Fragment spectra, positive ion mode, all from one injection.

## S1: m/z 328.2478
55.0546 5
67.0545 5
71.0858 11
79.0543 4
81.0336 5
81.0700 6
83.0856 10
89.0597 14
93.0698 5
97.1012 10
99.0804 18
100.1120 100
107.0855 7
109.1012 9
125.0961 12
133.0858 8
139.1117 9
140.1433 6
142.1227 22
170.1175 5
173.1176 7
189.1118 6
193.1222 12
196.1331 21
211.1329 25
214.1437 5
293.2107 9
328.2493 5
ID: Composition C18H34NO4+; not identified further. Confidence 0.99. tR 4.4 min.
Peak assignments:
328.2493 = C18H34NO4+ precursor
293.2107 = C18H29O3+ (H2O + NH3 lost)
214.1437 = C11H20NO3+ (C7H14O lost)
211.1329 = C12H19O3+ (C6H15NO lost)
196.1331 = C11H18NO2+ (C7H16O2 lost)
189.1118 = C9H17O4+ (C9H17N lost)
173.1176 = C9H17O3+ (C9H17NO lost)
170.1175 = C9H16NO2+ (C9H18O2 lost)
142.1227 = C8H16NO+ (C10H18O3 lost)
140.1433 = C9H18N+ (C9H16O4 lost)
139.1117 = C9H15O+ (C9H19NO3 lost)
125.0961 = C8H13O+
109.1012 = C8H13+
107.0855 = C8H11+
100.1120 = C6H14N+
99.0804 = C6H11O+
97.1012 = C7H13+
93.0698 = C7H9+
83.0856 = C6H11+
81.0700 = C6H9+
81.0336 = C5H5O+
79.0543 = C6H7+
71.0858 = C5H11+
67.0545 = C5H7+
55.0546 = C4H7+

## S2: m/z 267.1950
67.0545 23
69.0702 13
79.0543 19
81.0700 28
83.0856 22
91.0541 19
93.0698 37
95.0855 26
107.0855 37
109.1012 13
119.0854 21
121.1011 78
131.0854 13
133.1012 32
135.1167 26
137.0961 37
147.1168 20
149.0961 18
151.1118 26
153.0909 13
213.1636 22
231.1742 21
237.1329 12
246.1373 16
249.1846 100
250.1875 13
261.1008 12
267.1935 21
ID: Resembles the [M+H-2H2O]+ spectrum of FA 18:2;O3 (m/z 293.2111); the precursor differs by -C2H2. That gives C16H27O3+. The formula is firmer than the structure. tR 4.4 min.
Peak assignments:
267.1935 = C16H27O3+ precursor
249.1846 = C16H25O2+ (H2O lost)
231.1742 = C16H23O+ (2 H2O lost)
213.1636 = C16H21+ (3 H2O lost)
151.1118 = C10H15O+ (C6H12O2 lost)
149.0961 = C10H13O+ (C6H14O2 lost)
147.1168 = C11H15+ (C5H12O3 lost)
137.0961 = C9H13O+ (C7H14O2 lost)
135.1167 = C10H15+ (C6H12O3 lost)
131.0854 = C10H11+ (C6H16O3 lost)
121.1011 = C9H13+ (C7H14O3 lost)
119.0854 = C9H11+ (C7H16O3 lost)
109.1012 = C8H13+ (C8H14O3 lost)
107.0855 = C8H11+ (C8H16O3 lost)
95.0855 = C7H11+ (C9H16O3 lost)
93.0698 = C7H9+ (C9H18O3 lost)
91.0541 = C7H7+ (C9H20O3 lost)
83.0856 = C6H11+ (C10H16O3 lost)
81.0700 = C6H9+ (C10H18O3 lost)
79.0543 = C6H7+ (C10H20O3 lost)
69.0702 = C5H9+ (C11H18O3 lost)
67.0545 = C5H7+

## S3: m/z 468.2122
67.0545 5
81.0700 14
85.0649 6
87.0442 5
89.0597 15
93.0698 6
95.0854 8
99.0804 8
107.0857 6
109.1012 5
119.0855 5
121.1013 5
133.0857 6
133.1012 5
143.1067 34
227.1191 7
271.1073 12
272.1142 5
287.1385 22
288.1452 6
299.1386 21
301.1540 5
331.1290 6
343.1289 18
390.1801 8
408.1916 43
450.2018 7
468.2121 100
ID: Likely formula C25H29N3O6 ([M+H]+, ion C25H30N3O6+). Class: Tetrapyrroles and derivatives. Confidence 0.98. tR 4.4 min.
Peak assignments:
468.2121 = C25H30N3O6+ precursor
450.2018 = C25H28N3O5+ (H2O lost)
408.1916 = C23H26N3O4+ (C2H4O2 lost)
390.1801 = C23H24N3O3+ (C2H6O3 lost)
343.1289 = C18H19N2O5+ (C7H11NO lost)
331.1290 = C17H19N2O5+ (C8H11NO lost)
301.1540 = C17H21N2O3+ (C8H9NO3 lost)
299.1386 = C17H19N2O3+ (C8H11NO3 lost)
288.1452 = C13H22NO6+ (C12H8N2 lost)
287.1385 = C16H19N2O3+ (C9H11NO3 lost)
272.1142 = C15H16N2O3+•
271.1073 = C15H15N2O3+ (C10H15NO3 lost)
143.1067 = C8H15O2+
121.1013 = C9H13+
119.0855 = C9H11+
109.1012 = C8H13+
107.0857 = C8H11+
99.0804 = C6H11O+
95.0854 = C7H11+
93.0698 = C7H9+
87.0442 = C4H7O2+
85.0649 = C5H9O+
81.0700 = C6H9+
67.0545 = C5H7+

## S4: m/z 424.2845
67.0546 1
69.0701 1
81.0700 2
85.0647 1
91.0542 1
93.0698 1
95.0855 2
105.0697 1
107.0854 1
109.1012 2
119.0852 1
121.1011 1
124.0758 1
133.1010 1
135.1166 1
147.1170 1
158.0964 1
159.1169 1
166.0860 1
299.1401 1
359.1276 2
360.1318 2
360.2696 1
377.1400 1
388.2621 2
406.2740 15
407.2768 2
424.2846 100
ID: Tentative composition C27H38NO3+. Confidence 0.70. tR 4.5 min.
Peak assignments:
424.2846 = C27H38NO3+ precursor
406.2740 = C27H36NO2+ (H2O lost)
388.2621 = C27H34NO+ (2 H2O lost)
360.2696 = C26H34N+ (CH2O2 + H2O lost)
166.0860 = C9H12NO2+
159.1169 = C12H15+
158.0964 = C11H12N+
147.1170 = C11H15+
135.1166 = C10H15+
124.0758 = C7H10NO+
121.1011 = C9H13+
119.0852 = C9H11+
109.1012 = C8H13+
107.0854 = C8H11+
105.0697 = C8H9+
95.0855 = C7H11+
93.0698 = C7H9+
91.0542 = C7H7+
85.0647 = C5H9O+
81.0700 = C6H9+
69.0701 = C5H9+
67.0546 = C5H7+

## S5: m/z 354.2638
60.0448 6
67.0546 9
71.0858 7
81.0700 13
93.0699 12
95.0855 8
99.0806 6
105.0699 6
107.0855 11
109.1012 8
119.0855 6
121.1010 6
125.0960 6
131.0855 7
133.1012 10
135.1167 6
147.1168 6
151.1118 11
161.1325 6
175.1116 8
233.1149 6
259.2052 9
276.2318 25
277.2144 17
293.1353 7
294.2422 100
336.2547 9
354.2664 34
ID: Composition C20H36NO4+; not identified further. Confidence 1.00. tR 4.5 min.
Peak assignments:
354.2664 = C20H36NO4+ precursor
336.2547 = C20H34NO3+ (H2O lost)
294.2422 = C18H32NO2+ (C2H4O2 lost)
276.2318 = C18H30NO+ (C2H6O3 lost)
259.2052 = C18H27O+ (C2H9NO3 lost)
175.1116 = C12H15O+ (C8H21NO3 lost)
161.1325 = C12H17+ (C8H19NO4 lost)
151.1118 = C10H15O+
147.1168 = C11H15+
135.1167 = C10H15+
131.0855 = C10H11+
125.0960 = C8H13O+
121.1010 = C9H13+
119.0855 = C9H11+
109.1012 = C8H13+
107.0855 = C8H11+
105.0699 = C8H9+
99.0806 = C6H11O+
95.0855 = C7H11+
93.0699 = C7H9+
81.0700 = C6H9+
71.0858 = C5H11+
67.0546 = C5H7+
60.0448 = C2H6NO+

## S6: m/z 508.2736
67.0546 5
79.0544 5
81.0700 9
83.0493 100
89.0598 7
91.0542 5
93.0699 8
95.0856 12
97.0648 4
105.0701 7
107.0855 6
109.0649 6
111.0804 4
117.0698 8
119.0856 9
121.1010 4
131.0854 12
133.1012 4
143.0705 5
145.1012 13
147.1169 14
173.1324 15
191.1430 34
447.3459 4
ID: Likely formula C23H38O11 ([M+NH4]+, ion C23H42NO11+). Confidence 0.90. tR 4.7 min.
Peak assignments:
191.1430 = C13H19O+
173.1324 = C13H17+
147.1169 = C11H15+
145.1012 = C11H13+
143.0705 = C7H11O3+
131.0854 = C10H11+
121.1010 = C9H13+
119.0856 = C9H11+
117.0698 = C9H9+
111.0804 = C7H11O+
109.0649 = C7H9O+
107.0855 = C8H11+
105.0701 = C8H9+
97.0648 = C6H9O+
95.0856 = C7H11+
93.0699 = C7H9+
91.0542 = C7H7+
89.0598 = C4H9O2+
83.0493 = C5H7O+
81.0700 = C6H9+
79.0544 = C6H7+
67.0546 = C5H7+

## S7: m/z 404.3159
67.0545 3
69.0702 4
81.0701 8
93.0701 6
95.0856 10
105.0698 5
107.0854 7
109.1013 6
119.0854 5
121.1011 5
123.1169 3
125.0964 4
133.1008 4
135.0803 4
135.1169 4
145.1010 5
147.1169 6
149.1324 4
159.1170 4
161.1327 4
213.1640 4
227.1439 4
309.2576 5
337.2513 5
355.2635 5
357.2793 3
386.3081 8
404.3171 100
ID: Composition C25H42NO3+; not identified further. Confidence 0.97. tR 4.7 min.
Peak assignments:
404.3171 = C25H42NO3+ precursor
357.2793 = C24H37O2+ (CH5NO lost)
355.2635 = C24H35O2+ (CH7NO lost)
337.2513 = C24H33O+ (CH9NO2 lost)
309.2576 = C23H33+ (C2H9NO3 lost)
213.1640 = C16H21+ (C9H21NO3 lost)
161.1327 = C12H17+
159.1170 = C12H15+
149.1324 = C11H17+
147.1169 = C11H15+
145.1010 = C11H13+
135.1169 = C10H15+
135.0803 = C9H11O+
125.0964 = C8H13O+
123.1169 = C9H15+
121.1011 = C9H13+
119.0854 = C9H11+
109.1013 = C8H13+
107.0854 = C8H11+
105.0698 = C8H9+
95.0856 = C7H11+
93.0701 = C7H9+
81.0701 = C6H9+
69.0702 = C5H9+
67.0545 = C5H7+

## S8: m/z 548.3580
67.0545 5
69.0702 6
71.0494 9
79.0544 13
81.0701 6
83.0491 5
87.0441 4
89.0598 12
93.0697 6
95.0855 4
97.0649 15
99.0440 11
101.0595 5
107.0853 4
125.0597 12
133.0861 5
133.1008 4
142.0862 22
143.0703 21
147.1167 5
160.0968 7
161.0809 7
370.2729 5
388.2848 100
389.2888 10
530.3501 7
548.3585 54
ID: Tentative composition C31H50NO7+. Confidence 0.85. tR 4.7 min.
Peak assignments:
548.3585 = C31H50NO7+ precursor
388.2848 = C24H38NO3+ (C7H12O4 lost)
370.2729 = C24H36NO2+ (C7H14O5 lost)
161.0809 = C7H13O4+
160.0968 = C7H14NO3+
147.1167 = C11H15+
143.0703 = C7H11O3+
142.0862 = C7H12NO2+
125.0597 = C7H9O2+
107.0853 = C8H11+
101.0595 = C5H9O2+
99.0440 = C5H7O2+
97.0649 = C6H9O+
95.0855 = C7H11+
93.0697 = C7H9+
87.0441 = C4H7O2+
83.0491 = C5H7O+
81.0701 = C6H9+
79.0544 = C6H7+
71.0494 = C4H7O+
69.0702 = C5H9+
67.0545 = C5H7+

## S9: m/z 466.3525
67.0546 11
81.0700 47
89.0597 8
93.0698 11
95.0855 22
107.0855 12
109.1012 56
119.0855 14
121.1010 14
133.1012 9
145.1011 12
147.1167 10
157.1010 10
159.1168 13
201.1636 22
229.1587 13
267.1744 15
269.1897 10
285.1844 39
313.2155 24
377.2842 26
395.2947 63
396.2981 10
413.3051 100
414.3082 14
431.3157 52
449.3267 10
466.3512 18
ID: Likely formula C27H44O5 ([M+NH4]+, ion C27H48NO5+). Class: Steroids and steroid derivatives. Confidence 0.98. tR 4.7 min.
Peak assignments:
466.3512 = C27H48NO5+ precursor
449.3267 = C27H45O5+ (NH3 lost)
431.3157 = C27H43O4+ (H2O + NH3 lost)
413.3051 = C27H41O3+ (2 H2O + NH3 lost)
395.2947 = C27H39O2+ (H9NO3 lost)
377.2842 = C27H37O+ (H11NO4 lost)
229.1587 = C16H21O+
201.1636 = C15H21+
159.1168 = C12H15+
157.1010 = C12H13+
147.1167 = C11H15+
145.1011 = C11H13+
121.1010 = C9H13+
119.0855 = C9H11+
109.1012 = C8H13+
107.0855 = C8H11+
95.0855 = C7H11+
93.0698 = C7H9+
81.0700 = C6H9+
67.0546 = C5H7+
Candidates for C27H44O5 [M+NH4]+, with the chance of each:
2-Deoxyecdysone, CC(C(O)CCC(C)(C)O)C1CCC2(O)C3=CC(=O)C4CC(O)CCC4(C)C3CCC12C 16%
CC(C)CC1(O)CC(C)C2C1C(=O)C1C3C(O)C(O)C4CC(O)CCC4(C)C3CCC12C 9%
22-Deoxyecdysone, CC(CCCC(C)(C)O)C1CCC2(O)C3=CC(=O)C4CC(O)C(O)CC4(C)C3CCC12C 5%
other 70%

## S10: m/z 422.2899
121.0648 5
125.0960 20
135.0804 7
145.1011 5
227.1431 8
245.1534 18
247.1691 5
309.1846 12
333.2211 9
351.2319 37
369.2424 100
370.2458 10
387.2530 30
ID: Likely formula C24H36O5 ([M+NH4]+, ion C24H40NO5+). Class: Steroids and steroid derivatives. Confidence 0.98. tR 4.7 min.
Peak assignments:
387.2530 = C24H35O4+ (H2O + NH3 lost)
369.2424 = C24H33O3+ (2 H2O + NH3 lost)
351.2319 = C24H31O2+ (H9NO3 lost)
333.2211 = C24H29O+ (H11NO4 lost)
309.1846 = C21H25O2+ (C3H15NO3 lost)
247.1691 = C16H23O2+ (C8H17NO3 lost)
245.1534 = C16H21O2+ (C8H19NO3 lost)
227.1431 = C16H19O+ (C8H21NO4 lost)
145.1011 = C11H13+
135.0804 = C9H11O+
125.0960 = C8H13O+
121.0648 = C8H9O+

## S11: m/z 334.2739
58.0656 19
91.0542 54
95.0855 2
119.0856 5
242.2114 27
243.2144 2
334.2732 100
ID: Likely formula C21H36NO2 ([M]+, ion C21H36NO2+). Confidence 0.93. tR 4.7 min.
Peak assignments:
334.2732 = C21H36NO2+ precursor
242.2114 = C14H28NO2+ (C7H8 lost)
119.0856 = C9H11+
95.0855 = C7H11+
91.0542 = C7H7+
58.0656 = C3H8N+
Candidates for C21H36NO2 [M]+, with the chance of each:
C[N+](C)(CCCCCCCCCCCC(=O)O)Cc1ccccc1 (in silico) 22%
other 78%

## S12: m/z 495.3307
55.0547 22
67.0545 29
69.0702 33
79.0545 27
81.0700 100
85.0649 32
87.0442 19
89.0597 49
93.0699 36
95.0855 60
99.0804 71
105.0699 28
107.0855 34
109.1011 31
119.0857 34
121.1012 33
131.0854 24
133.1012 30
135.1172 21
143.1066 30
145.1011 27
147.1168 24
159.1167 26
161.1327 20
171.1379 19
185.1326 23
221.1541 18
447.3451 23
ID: Likely formula C28H46O7 ([M+H]+, ion C28H47O7+). Confidence 0.85. tR 4.8 min.
Peak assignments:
221.1541 = C14H21O2+
185.1326 = C14H17+
171.1379 = C10H19O2+
161.1327 = C12H17+
159.1167 = C12H15+
147.1168 = C11H15+
145.1011 = C11H13+
143.1066 = C8H15O2+
135.1172 = C10H15+
131.0854 = C10H11+
121.1012 = C9H13+
119.0857 = C9H11+
109.1011 = C8H13+
107.0855 = C8H11+
105.0699 = C8H9+
99.0804 = C6H11O+
95.0855 = C7H11+
93.0699 = C7H9+
87.0442 = C4H7O2+
85.0649 = C5H9O+
81.0700 = C6H9+
79.0545 = C6H7+
69.0702 = C5H9+
67.0545 = C5H7+
55.0547 = C4H7+

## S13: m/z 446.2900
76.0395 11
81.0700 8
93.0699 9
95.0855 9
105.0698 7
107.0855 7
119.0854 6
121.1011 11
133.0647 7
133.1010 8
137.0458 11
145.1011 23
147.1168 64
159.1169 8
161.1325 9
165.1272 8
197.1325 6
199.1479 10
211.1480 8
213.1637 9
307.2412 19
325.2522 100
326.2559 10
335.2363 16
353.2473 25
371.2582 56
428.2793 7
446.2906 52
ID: Likely formula C26H39NO5 ([M+H]+, ion C26H40NO5+). Class: Steroids and steroid derivatives. Confidence 0.86. tR 4.8 min.
Peak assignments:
446.2906 = C26H40NO5+ precursor
428.2793 = C26H38NO4+ (H2O lost)
371.2582 = C24H35O3+ (C2H5NO2 lost)
353.2473 = C24H33O2+ (C2H7NO3 lost)
335.2363 = C24H31O+ (C2H9NO4 lost)
325.2522 = C23H33O+ (C3H7NO4 lost)
307.2412 = C23H31+ (C3H9NO5 lost)
213.1637 = C16H21+
211.1480 = C16H19+
199.1479 = C15H19+
197.1325 = C15H17+
165.1272 = C11H17O+
161.1325 = C12H17+
159.1169 = C12H15+
147.1168 = C11H15+
145.1011 = C11H13+
133.0647 = C9H9O+
121.1011 = C9H13+
119.0854 = C9H11+
107.0855 = C8H11+
105.0698 = C8H9+
95.0855 = C7H11+
93.0699 = C7H9+
81.0700 = C6H9+
76.0395 = C2H6NO2+

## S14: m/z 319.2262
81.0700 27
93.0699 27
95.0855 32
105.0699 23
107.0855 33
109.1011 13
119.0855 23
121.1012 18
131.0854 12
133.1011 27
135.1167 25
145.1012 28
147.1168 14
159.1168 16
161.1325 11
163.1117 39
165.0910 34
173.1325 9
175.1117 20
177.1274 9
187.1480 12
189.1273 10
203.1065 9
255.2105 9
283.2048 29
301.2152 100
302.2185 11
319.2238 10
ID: Composition C20H31O3+; not identified further. Confidence 1.00. tR 4.8 min.
Peak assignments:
319.2238 = C20H31O3+ precursor
301.2152 = C20H29O2+ (H2O lost)
283.2048 = C20H27O+ (2 H2O lost)
255.2105 = C19H27+ (CH2O2 + H2O lost)
203.1065 = C13H15O2+ (C7H16O lost)
189.1273 = C13H17O+ (C7H14O2 lost)
187.1480 = C14H19+ (C6H12O3 lost)
177.1274 = C12H17O+ (C8H14O2 lost)
175.1117 = C12H15O+ (C8H16O2 lost)
173.1325 = C13H17+ (C7H14O3 lost)
165.0910 = C10H13O2+ (C10H18O lost)
163.1117 = C11H15O+ (C9H16O2 lost)
161.1325 = C12H17+ (C8H14O3 lost)
159.1168 = C12H15+ (C8H16O3 lost)
147.1168 = C11H15+ (C9H16O3 lost)
145.1012 = C11H13+ (C9H18O3 lost)
135.1167 = C10H15+ (C10H16O3 lost)
131.0854 = C10H11+ (C10H20O3 lost)
121.1012 = C9H13+ (C11H18O3 lost)
119.0855 = C9H11+
109.1011 = C8H13+
107.0855 = C8H11+
105.0699 = C8H9+
95.0855 = C7H11+
93.0699 = C7H9+
81.0700 = C6H9+

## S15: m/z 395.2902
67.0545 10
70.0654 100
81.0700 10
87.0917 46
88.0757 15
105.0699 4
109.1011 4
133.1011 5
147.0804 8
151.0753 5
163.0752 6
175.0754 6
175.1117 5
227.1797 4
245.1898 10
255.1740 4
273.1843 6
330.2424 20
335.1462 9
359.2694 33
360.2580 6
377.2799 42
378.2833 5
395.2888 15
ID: Likely formula C22H38N2O4 ([M+H]+, ion C22H39N2O4+). Confidence 0.84. tR 4.9 min.
Peak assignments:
395.2888 = C22H39N2O4+ precursor
377.2799 = C22H37N2O3+ (H2O lost)
359.2694 = C22H35N2O2+ (2 H2O lost)
330.2424 = C21H32NO2+ (CH7NO2 lost)
245.1898 = C17H25O+ (C5H14N2O3 lost)
175.1117 = C12H15O+
175.0754 = C11H11O2+
163.0752 = C10H11O2+
151.0753 = C9H11O2+
147.0804 = C10H11O+
109.1011 = C8H13+
105.0699 = C8H9+
88.0757 = C4H10NO+
87.0917 = C4H11N2+
81.0700 = C6H9+
70.0654 = C4H8N+
67.0545 = C5H7+

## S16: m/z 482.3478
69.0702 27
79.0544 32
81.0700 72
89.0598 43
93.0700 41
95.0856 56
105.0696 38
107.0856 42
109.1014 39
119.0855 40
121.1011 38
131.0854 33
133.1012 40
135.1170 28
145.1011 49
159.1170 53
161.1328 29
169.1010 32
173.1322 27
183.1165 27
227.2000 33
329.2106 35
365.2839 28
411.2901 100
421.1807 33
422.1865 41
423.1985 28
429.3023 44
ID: Likely formula C27H44O6 ([M+NH4]+, ion C27H48NO6+). Class: Steroids and steroid derivatives. Confidence 0.95. tR 4.9 min.
Peak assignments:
411.2901 = C27H39O3+ (H9NO3 lost)
365.2839 = C26H37O+ (CH11NO5 lost)
227.2000 = C14H27O2+
183.1165 = C14H15+
173.1322 = C13H17+
169.1010 = C13H13+
161.1328 = C12H17+
159.1170 = C12H15+
145.1011 = C11H13+
135.1170 = C10H15+
131.0854 = C10H11+
121.1011 = C9H13+
119.0855 = C9H11+
109.1014 = C8H13+
107.0856 = C8H11+
105.0696 = C8H9+
95.0856 = C7H11+
93.0700 = C7H9+
81.0700 = C6H9+
79.0544 = C6H7+
69.0702 = C5H9+

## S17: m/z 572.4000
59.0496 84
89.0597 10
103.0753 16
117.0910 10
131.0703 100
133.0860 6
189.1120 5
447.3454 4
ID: Likely formula C27H54O11 ([M+NH4]+, ion C27H58NO11+). Confidence 0.96. tR 4.9 min.
Peak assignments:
189.1120 = C9H17O4+
131.0703 = C6H11O3+
117.0910 = C6H13O2+
103.0753 = C5H11O2+
89.0597 = C4H9O2+
59.0496 = C3H7O+
Candidates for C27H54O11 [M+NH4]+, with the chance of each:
CC(O)COC(C)COC(C)COC(C)COC(C)COC(C)COC(C)COC(C)COC(C)C(=O)O (in silico) 10%
CC(O)COC(C)COC(C)COC(C)C(=O)OC(C)COC(C)COC(C)COC(C)COC(C)CO 8%
CC(O)COC(C)COC(C)COC(C)COC(C)COC(C)COC(C)COC(C)COCCC(=O)O 7%
other 75%

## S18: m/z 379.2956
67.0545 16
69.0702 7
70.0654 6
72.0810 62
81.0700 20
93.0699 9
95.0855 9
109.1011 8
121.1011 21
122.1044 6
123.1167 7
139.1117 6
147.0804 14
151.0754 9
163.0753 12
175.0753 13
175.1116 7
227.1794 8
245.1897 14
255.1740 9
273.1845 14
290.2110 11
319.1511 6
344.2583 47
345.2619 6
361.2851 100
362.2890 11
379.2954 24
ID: Likely formula C22H38N2O3 ([M+H]+, ion C22H39N2O3+). Confidence 0.88. tR 5.0 min.
Peak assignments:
379.2954 = C22H39N2O3+ precursor
361.2851 = C22H37N2O2+ (H2O lost)
344.2583 = C22H34NO2+ (H2O + NH3 lost)
290.2110 = C18H28NO2+ (C4H11NO lost)
245.1897 = C17H25O+ (C5H14N2O2 lost)
175.1116 = C12H15O+
175.0753 = C11H11O2+
163.0753 = C10H11O2+
151.0754 = C9H11O2+
147.0804 = C10H11O+
139.1117 = C9H15O+
123.1167 = C9H15+
121.1011 = C9H13+
109.1011 = C8H13+
95.0855 = C7H11+
93.0699 = C7H9+
81.0700 = C6H9+
72.0810 = C4H10N+
70.0654 = C4H8N+
69.0702 = C5H9+
67.0545 = C5H7+

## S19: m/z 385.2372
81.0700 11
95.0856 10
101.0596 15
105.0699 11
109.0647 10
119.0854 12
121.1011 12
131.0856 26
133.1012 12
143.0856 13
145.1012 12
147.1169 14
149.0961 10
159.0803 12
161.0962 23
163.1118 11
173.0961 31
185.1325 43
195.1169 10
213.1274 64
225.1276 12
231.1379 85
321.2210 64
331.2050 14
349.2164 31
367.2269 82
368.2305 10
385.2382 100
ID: Composition C24H33O4+; not identified further. Class: Steroids and steroid derivatives. Confidence 1.00. tR 5.0 min.
Peak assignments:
385.2382 = C24H33O4+ precursor
367.2269 = C24H31O3+ (H2O lost)
349.2164 = C24H29O2+ (2 H2O lost)
331.2050 = C24H27O+ (3 H2O lost)
321.2210 = C23H29O+ (CH2O2 + H2O lost)
231.1379 = C15H19O2+ (C9H14O2 lost)
225.1276 = C16H17O+ (C8H16O3 lost)
213.1274 = C15H17O+ (C9H16O3 lost)
195.1169 = C15H15+ (C9H18O4 lost)
185.1325 = C14H17+
173.0961 = C12H13O+
163.1118 = C11H15O+
161.0962 = C11H13O+
159.0803 = C11H11O+
149.0961 = C10H13O+
147.1169 = C11H15+
145.1012 = C11H13+
143.0856 = C11H11+
131.0856 = C10H11+
121.1011 = C9H13+
119.0854 = C9H11+
109.0647 = C7H9O+
105.0699 = C8H9+
101.0596 = C5H9O2+
95.0856 = C7H11+
81.0700 = C6H9+
Candidates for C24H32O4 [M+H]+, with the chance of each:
CC(CCC(=O)O)C1CCC2C3C=CC4=CC(=O)CCC4(C)C3CC(=O)C12C 24%
other 76%

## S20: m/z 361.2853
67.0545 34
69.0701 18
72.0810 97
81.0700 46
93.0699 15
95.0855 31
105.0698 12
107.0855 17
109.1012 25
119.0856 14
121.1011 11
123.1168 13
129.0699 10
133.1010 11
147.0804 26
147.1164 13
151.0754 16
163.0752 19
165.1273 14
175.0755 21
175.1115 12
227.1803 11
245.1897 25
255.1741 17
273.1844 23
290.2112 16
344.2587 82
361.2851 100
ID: Tentative composition C22H37N2O2+. Confidence 0.52. tR 5.1 min.
Peak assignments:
361.2851 = C22H37N2O2+ precursor
344.2587 = C22H34NO2+ (NH3 lost)
290.2112 = C18H28NO2+ (C4H9N lost)
273.1844 = C18H25O2+ (C4H12N2 lost)
245.1897 = C17H25O+ (C5H12N2O lost)
227.1803 = C17H23+ (C5H14N2O2 lost)
175.1115 = C12H15O+ (C10H22N2O lost)
175.0755 = C11H11O2+ (C11H26N2 lost)
165.1273 = C11H17O+ (C11H20N2O lost)
163.0752 = C10H11O2+ (C12H26N2 lost)
151.0754 = C9H11O2+
147.1164 = C11H15+
147.0804 = C10H11O+
129.0699 = C10H9+
123.1168 = C9H15+
121.1011 = C9H13+
119.0856 = C9H11+
109.1012 = C8H13+
107.0855 = C8H11+
105.0698 = C8H9+
95.0855 = C7H11+
93.0699 = C7H9+
81.0700 = C6H9+
72.0810 = C4H10N+
69.0701 = C5H9+
67.0545 = C5H7+

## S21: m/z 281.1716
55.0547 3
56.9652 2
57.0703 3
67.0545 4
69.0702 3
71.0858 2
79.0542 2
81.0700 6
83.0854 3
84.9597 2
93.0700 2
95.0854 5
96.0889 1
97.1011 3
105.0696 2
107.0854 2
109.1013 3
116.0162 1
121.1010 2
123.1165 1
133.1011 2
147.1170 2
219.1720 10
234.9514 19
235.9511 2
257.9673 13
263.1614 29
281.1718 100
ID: Composition C14H26NaO4+; not identified further. Another ion of the same compound would help confirm this. Confidence 0.94. tR 5.1 min.
Peak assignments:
281.1718 = C14H26NaO4+ precursor
263.1614 = C14H24NaO3+ (H2O lost)
219.1720 = C13H24NaO+ (CH2O3 lost)
147.1170 = C11H15+ (C3H11NaO4 lost)
123.1165 = C9H15+ (C5H11NaO4 lost)
121.1010 = C9H13+ (C5H13NaO4 lost)
109.1013 = C8H13+ (C6H13NaO4 lost)
107.0854 = C8H11+ (C6H15NaO4 lost)
105.0696 = C8H9+ (C6H17NaO4 lost)
97.1011 = C7H13+ (C7H13NaO4 lost)
95.0854 = C7H11+ (C7H15NaO4 lost)
93.0700 = C7H9+ (C7H17NaO4 lost)
83.0854 = C6H11+ (C8H15NaO4 lost)
81.0700 = C6H9+
79.0542 = C6H7+
71.0858 = C5H11+
69.0702 = C5H9+
67.0545 = C5H7+
57.0703 = C4H9+
55.0547 = C4H7+

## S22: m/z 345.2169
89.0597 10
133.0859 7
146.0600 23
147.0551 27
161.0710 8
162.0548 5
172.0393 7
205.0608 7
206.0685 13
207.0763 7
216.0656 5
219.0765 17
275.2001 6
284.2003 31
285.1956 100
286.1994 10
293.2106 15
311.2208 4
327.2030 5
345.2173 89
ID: Likely formula C20H28N2O3 ([M+H]+, ion C20H29N2O3+). Confidence 0.84. tR 5.2 min.
Peak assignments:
345.2173 = C20H29N2O3+ precursor
285.1956 = C18H25N2O+ (C2H4O2 lost)
284.2003 = C19H26NO+ (CH3NO2 lost)
275.2001 = C18H27O2+ (C2H2N2O lost)
219.0765 = C11H11N2O3+ (C9H18 lost)
216.0656 = C12H10NO3+ (C8H19N lost)
207.0763 = C10H11N2O3+ (C10H18 lost)
206.0685 = C10H10N2O3+•
205.0608 = C10H9N2O3+ (C10H20 lost)
172.0393 = C10H6NO2+ (C10H23NO lost)
162.0548 = C9H8NO2+ (C11H21NO lost)
161.0710 = C9H9N2O+ (C11H20O2 lost)
147.0551 = C8H7N2O+ (C12H22O2 lost)
146.0600 = C9H8NO+ (C11H21NO2 lost)

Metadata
Sample origin: Homo sapiens
Instrument: Q Exactive
Study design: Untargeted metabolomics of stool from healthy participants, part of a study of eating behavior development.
Run details: clinical group: healthy; method: C18 RP-UHPLC, Q Exactive, positive mode; extract: ethanol-water (9:1); material: stool
Dataset: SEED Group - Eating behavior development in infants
